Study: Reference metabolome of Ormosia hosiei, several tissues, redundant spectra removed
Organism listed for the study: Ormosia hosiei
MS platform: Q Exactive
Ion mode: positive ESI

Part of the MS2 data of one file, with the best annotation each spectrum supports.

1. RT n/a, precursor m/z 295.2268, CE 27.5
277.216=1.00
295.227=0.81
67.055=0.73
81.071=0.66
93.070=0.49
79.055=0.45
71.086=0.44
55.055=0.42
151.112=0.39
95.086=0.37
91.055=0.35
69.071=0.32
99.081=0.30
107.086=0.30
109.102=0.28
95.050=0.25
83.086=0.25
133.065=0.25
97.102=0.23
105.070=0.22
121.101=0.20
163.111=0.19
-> Ion formula C18H31O3+; adduct and structure open. Confidence 1.00.

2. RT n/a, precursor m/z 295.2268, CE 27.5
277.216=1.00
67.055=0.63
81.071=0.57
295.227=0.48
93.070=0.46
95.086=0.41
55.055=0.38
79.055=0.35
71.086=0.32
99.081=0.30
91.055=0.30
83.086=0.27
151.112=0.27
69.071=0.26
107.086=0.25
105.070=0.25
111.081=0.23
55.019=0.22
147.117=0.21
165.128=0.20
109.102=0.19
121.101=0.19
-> Ion formula C18H31O3+; adduct and structure open. Confidence 1.00.

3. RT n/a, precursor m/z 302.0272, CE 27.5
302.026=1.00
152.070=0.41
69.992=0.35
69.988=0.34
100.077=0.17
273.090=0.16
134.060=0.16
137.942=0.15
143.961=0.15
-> No annotation.

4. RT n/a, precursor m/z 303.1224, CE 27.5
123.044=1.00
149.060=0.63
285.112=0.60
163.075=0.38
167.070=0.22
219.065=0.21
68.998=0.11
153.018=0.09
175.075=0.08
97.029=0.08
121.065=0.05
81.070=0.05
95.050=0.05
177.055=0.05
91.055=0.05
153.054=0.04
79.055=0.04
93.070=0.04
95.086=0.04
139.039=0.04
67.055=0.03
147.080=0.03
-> Ion formula C17H19O5+; adduct and structure open. Confidence 1.00.

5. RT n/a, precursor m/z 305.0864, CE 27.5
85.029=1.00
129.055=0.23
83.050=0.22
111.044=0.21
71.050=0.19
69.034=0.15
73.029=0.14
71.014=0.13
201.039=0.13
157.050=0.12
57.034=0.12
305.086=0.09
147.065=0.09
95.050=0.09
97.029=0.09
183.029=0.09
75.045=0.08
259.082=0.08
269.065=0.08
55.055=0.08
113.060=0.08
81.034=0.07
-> Ion formula C12H17O9+; adduct and structure open. Confidence 0.99.

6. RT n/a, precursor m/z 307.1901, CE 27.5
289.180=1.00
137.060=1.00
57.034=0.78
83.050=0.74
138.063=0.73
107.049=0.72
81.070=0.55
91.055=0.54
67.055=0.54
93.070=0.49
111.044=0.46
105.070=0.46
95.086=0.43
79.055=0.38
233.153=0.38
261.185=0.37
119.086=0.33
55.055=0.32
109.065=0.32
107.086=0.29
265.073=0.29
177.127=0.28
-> Ion formula C18H27O4+; adduct and structure open. Confidence 0.99.

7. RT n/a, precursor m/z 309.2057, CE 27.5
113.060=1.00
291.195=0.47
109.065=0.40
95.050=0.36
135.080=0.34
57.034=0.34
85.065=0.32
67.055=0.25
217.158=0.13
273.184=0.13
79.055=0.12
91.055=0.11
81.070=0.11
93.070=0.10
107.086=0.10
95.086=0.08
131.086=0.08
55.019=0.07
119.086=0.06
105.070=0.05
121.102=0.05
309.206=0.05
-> Ion formula C18H29O4+; adduct and structure open. Confidence 0.97.

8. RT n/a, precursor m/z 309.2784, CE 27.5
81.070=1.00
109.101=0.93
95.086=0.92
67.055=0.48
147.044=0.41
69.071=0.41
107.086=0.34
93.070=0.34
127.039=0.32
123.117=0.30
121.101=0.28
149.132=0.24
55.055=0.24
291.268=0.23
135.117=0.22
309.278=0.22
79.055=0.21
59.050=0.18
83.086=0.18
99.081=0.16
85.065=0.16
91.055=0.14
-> Ion formula C20H37O2+; adduct and structure open. Likely class: Fatty Acyls. Confidence 1.00.

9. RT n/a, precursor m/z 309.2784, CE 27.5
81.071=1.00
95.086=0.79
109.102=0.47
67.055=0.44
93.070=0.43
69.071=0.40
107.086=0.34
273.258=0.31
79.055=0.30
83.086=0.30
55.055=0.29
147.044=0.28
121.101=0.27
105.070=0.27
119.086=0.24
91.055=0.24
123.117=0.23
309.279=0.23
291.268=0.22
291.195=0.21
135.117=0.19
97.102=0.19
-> Ion formula C20H37O2+; adduct and structure open. Likely class: Fatty Acyls. Confidence 1.00.

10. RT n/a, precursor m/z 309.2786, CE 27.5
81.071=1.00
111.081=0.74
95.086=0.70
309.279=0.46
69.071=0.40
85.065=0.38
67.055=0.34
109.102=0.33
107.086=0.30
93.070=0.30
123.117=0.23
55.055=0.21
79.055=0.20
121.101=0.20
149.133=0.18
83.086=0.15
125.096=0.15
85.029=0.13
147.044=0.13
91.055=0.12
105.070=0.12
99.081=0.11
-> Ion formula C20H37O2+; adduct and structure open. Confidence 1.00.

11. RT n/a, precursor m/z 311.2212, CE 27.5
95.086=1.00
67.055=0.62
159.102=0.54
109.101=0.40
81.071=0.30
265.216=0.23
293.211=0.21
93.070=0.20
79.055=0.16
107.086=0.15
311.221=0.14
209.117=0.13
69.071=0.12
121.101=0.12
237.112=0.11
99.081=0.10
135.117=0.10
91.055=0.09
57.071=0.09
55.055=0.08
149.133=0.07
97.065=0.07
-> Ion formula C18H31O4+; adduct and structure open. Confidence 1.00.

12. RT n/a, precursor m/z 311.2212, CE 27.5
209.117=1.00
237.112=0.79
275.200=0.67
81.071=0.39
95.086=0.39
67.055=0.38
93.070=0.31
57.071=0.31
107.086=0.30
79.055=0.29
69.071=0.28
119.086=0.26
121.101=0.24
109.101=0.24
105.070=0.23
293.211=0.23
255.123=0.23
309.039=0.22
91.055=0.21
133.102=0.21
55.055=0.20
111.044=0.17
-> Ion formula C18H31O4+; adduct and structure open. Confidence 0.99.

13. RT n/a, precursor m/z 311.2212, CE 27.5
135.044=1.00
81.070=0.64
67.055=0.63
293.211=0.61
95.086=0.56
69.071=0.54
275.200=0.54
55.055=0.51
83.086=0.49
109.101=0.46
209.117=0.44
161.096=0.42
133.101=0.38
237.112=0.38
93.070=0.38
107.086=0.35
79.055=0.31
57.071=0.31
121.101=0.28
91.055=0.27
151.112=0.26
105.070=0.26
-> Ion formula C18H31O4+; adduct and structure open. Confidence 1.00.

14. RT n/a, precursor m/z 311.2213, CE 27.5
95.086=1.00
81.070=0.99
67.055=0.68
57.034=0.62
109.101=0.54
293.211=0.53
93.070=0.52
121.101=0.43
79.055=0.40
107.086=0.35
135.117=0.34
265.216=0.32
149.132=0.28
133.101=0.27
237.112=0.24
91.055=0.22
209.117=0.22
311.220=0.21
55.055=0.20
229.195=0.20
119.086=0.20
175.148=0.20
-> Ion formula C18H31O4+; adduct and structure open. Confidence 1.00.

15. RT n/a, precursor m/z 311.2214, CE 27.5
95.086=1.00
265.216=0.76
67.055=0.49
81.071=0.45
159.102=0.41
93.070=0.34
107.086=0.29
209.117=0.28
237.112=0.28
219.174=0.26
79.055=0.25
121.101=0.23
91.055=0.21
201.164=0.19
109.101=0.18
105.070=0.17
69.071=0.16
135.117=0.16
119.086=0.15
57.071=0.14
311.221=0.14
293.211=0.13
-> Ion formula C18H31O4+; adduct and structure open. Confidence 1.00.

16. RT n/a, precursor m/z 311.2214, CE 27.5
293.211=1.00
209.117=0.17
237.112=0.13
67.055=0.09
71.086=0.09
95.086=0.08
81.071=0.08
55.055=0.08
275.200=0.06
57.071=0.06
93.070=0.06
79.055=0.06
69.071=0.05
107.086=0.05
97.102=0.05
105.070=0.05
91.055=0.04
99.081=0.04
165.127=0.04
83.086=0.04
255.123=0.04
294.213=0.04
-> Ion formula C18H31O4+; adduct and structure open. Confidence 1.00.

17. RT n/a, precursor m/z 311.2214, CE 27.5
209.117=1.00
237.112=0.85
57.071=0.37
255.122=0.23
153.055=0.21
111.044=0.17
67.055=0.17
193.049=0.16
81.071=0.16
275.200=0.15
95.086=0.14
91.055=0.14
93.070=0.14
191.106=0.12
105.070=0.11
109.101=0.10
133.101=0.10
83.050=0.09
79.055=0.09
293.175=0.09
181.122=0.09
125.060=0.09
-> Ion formula C18H31O4+; adduct and structure open. Confidence 0.99.

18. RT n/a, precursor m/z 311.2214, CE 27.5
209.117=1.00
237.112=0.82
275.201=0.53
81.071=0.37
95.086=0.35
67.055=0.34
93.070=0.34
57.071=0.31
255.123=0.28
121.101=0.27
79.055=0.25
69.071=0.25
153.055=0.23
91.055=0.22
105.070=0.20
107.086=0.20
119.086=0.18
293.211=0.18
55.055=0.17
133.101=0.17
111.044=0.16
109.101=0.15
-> Ion formula C18H31O4+; adduct and structure open. Confidence 0.99.

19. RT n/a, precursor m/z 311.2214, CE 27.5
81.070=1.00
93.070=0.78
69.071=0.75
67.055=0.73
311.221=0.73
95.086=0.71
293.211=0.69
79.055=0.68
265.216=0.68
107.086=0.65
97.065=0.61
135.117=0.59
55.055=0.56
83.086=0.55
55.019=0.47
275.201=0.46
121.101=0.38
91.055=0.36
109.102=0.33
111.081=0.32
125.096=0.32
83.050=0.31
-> Ion formula C18H31O4+; adduct and structure open. Confidence 1.00.

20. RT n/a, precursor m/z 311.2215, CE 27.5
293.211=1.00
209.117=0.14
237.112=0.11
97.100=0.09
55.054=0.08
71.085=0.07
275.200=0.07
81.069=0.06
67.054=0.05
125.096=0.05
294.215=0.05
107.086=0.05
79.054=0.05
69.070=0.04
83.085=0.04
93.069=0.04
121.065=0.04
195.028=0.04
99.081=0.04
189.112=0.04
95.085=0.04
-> Ion C18H31O4+, likely [M+H]+ of C18H30O4; structure open. Confidence 0.90.

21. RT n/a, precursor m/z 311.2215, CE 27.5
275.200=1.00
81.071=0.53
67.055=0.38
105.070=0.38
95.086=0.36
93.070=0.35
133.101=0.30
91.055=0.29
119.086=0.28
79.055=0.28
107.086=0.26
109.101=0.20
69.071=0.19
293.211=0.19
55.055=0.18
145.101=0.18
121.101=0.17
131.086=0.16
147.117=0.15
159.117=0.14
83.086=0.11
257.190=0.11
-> Ion formula C18H31O4+; adduct and structure open. Likely class: Fatty Acyls. Confidence 1.00.

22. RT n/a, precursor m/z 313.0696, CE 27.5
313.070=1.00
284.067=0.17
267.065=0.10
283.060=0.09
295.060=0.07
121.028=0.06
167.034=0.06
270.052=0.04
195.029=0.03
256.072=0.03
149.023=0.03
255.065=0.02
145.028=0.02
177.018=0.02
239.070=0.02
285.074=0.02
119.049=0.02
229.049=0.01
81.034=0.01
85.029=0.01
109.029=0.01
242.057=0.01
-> Ion C17H13O6+, likely [M+H]+ of C17H12O6; structure open. Likely class: Flavonoids. Confidence 0.97.

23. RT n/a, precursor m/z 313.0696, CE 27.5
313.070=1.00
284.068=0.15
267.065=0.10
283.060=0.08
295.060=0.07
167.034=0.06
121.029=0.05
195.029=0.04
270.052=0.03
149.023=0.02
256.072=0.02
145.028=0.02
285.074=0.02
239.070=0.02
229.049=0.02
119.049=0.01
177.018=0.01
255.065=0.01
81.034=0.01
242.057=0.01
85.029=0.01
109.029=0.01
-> Ion C17H13O6+, likely [M+H]+ of C17H12O6; structure open. Likely class: Flavonoids. Confidence 0.97.

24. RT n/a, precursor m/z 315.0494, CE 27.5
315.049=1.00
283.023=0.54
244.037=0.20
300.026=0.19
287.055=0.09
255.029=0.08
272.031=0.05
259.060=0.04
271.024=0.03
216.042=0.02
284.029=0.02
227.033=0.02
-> Ion C16H11O7+, likely [M+H]+ of C16H10O7; structure open. Confidence 0.96.

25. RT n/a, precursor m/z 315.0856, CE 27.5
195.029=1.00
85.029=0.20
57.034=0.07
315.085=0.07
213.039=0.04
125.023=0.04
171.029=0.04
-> Ion C17H15O6+, likely [M+H]+ of C17H14O6; structure open. Confidence 0.95.
